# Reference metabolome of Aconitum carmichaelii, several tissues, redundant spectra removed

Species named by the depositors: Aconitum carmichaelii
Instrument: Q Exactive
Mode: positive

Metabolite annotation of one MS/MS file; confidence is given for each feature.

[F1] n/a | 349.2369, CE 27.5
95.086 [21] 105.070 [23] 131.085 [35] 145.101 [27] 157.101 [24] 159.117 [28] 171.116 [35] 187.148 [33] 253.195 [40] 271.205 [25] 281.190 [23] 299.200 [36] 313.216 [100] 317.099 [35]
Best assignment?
Ion formula C21H33O4+; adduct and structure open. (p = 1.00).
Peak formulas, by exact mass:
  m/z 95.086 C7H11+
  m/z 105.070 C8H9+
  m/z 131.085 C10H11+
  m/z 145.101 C11H13+
  m/z 157.101 C12H13+
  m/z 159.117 C12H15+
  m/z 171.116 C13H15+
  m/z 187.148 C14H19+
  m/z 253.195 C19H25+
  m/z 271.205 C19H27O+
  m/z 281.190 C20H25O+
  m/z 299.200 C20H27O2+
  m/z 313.216 C21H29O2+

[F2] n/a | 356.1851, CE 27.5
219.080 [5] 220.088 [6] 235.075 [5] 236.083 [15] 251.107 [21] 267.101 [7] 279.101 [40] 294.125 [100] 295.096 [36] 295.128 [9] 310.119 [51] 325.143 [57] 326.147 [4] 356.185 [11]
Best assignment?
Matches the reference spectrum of Glaucine. Formula C21H25NO4, ion [M+H]+, structure COc1cc2c(cc1OC)-c1c(OC)c(OC)cc3c1C(C2)N(C)CC3.
Peak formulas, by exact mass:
  m/z 236.083 C16H12O2+•
  m/z 251.107 C17H15O2+
  m/z 267.101 C17H15O3+
  m/z 279.101 C18H15O3+
  m/z 294.125 C19H18O3+•
  m/z 310.119 C19H18O4+•
  m/z 325.143 C20H21O4+
  m/z 356.185 C21H26NO4+ (precursor)

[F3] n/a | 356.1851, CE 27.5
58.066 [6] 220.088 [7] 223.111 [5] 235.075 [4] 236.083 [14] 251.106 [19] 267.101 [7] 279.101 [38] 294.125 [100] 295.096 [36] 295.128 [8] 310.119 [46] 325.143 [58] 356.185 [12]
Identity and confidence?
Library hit: Glaucine; C21H25NO4; [M+H]+; COc1cc2c(cc1OC)-c1c(OC)c(OC)cc3c1C(C2)N(C)CC3.
Peak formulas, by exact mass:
  m/z 236.083 C16H12O2+•
  m/z 251.106 C17H15O2+
  m/z 267.101 C17H15O3+
  m/z 279.101 C18H15O3+
  m/z 294.125 C19H18O3+•
  m/z 310.119 C19H18O4+•
  m/z 325.143 C20H21O4+
  m/z 356.185 C21H26NO4+ (precursor)

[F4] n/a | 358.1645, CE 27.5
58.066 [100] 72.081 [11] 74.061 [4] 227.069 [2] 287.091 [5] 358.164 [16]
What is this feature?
Ion formula C20H24NO5+; adduct and structure open. (p = 0.97).
Peak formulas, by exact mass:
  m/z 58.066 C3H8N+
  m/z 72.081 C4H10N+
  m/z 287.091 C16H15O5+
  m/z 358.164 C20H24NO5+ (precursor)

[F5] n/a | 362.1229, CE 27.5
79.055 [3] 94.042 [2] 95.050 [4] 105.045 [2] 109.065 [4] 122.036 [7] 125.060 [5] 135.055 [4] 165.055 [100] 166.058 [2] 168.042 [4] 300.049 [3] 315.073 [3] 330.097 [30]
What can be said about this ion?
Ion formula C18H20NO7+; adduct and structure open. (p = 0.98).
Peak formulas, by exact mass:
  m/z 95.050 C6H7O+
  m/z 109.065 C7H9O+
  m/z 125.060 C7H9O2+
  m/z 165.055 C9H9O3+
  m/z 330.097 C17H16NO6+

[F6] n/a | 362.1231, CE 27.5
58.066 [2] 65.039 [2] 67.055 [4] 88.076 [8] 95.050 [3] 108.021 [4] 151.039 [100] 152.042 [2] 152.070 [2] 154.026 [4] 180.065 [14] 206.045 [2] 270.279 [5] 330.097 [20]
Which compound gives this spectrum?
Ion formula C18H20NO7+; adduct and structure open. Likely class: Benzene and substituted derivatives. (p = 1.00).
Peak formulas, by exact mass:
  m/z 88.076 C4H10NO+
  m/z 151.039 C8H7O3+
  m/z 180.065 C9H10NO3+
  m/z 330.097 C17H16NO6+

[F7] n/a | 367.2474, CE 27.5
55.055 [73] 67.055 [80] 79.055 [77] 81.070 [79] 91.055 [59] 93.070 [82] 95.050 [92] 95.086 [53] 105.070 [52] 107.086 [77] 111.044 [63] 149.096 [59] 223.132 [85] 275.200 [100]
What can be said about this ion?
Ion formula C21H35O5+; adduct and structure open. (p = 0.99).
Peak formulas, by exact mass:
  m/z 55.055 C4H7+
  m/z 67.055 C5H7+
  m/z 79.055 C6H7+
  m/z 81.070 C6H9+
  m/z 91.055 C7H7+
  m/z 93.070 C7H9+
  m/z 95.050 C6H7O+
  m/z 95.086 C7H11+
  m/z 105.070 C8H9+
  m/z 107.086 C8H11+
  m/z 111.044 C6H7O2+
  m/z 149.096 C10H13O+
  m/z 223.132 C13H19O3+
  m/z 275.200 C18H27O2+

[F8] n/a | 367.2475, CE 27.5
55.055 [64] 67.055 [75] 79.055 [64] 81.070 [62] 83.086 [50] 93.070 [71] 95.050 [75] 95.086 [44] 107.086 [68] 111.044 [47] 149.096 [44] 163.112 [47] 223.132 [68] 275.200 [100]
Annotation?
Ion formula C21H35O5+; adduct and structure open. (p = 0.99).
Peak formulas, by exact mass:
  m/z 55.055 C4H7+
  m/z 67.055 C5H7+
  m/z 79.055 C6H7+
  m/z 81.070 C6H9+
  m/z 83.086 C6H11+
  m/z 93.070 C7H9+
  m/z 95.050 C6H7O+
  m/z 95.086 C7H11+
  m/z 107.086 C8H11+
  m/z 111.044 C6H7O2+
  m/z 149.096 C10H13O+
  m/z 163.112 C11H15O+
  m/z 223.132 C13H19O3+
  m/z 275.200 C18H27O2+
